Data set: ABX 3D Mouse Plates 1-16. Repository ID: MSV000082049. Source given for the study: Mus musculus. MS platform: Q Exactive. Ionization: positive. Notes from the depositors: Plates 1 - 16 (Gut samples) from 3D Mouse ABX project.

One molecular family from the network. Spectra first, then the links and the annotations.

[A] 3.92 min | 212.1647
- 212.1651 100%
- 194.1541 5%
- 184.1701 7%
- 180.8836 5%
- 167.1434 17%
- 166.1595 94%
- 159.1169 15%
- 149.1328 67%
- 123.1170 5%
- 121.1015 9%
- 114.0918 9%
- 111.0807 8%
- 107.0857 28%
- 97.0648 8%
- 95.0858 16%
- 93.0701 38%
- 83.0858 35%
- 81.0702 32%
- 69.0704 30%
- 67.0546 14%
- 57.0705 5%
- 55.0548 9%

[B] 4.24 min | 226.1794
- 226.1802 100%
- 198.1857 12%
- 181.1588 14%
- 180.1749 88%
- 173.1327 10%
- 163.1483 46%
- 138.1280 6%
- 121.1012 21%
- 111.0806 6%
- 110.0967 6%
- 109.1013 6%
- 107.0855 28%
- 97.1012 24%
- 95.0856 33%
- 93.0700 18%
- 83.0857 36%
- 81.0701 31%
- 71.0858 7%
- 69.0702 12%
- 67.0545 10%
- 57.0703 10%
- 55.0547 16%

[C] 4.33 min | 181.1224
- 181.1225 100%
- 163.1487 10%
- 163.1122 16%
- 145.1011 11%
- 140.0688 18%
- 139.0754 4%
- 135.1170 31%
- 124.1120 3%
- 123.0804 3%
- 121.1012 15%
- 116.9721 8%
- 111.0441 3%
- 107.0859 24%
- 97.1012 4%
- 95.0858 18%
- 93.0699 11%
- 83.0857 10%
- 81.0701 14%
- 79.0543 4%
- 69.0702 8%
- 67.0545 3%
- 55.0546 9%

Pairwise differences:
C to B: +45.0570, +C2H7N
A to B: +14.0147, +CH2

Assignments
C: Fragment formulas: 135.1170 C10H15+, 107.0859 C8H11+. [M+H]+ of C11H16O2. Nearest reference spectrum Dihydroactinidiolide, CC1(C)CCCC2(C)OC(=O)C=C12; the fit is partial, so an isomer is as likely. Belongs to Benzofurans.
B: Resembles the [M+H-H2O]+ spectrum of FA 13:1;O2 (m/z 227.1642); the precursor differs by +HN -O. (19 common, 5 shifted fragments) That gives C13H24NO2+. Most simply O replaced by NH (such as acid to amide), position undetermined. The link is tentative.
A: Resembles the [M+H-H2O]+ spectrum of Dodecanedioic acid (O=C(O)CCCCCCCCCCC(=O)O, m/z 213.1485); the precursor differs by +HN -O. (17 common, 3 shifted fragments) Ion formula C12H22NO2+. The formula is firmer than the structure.
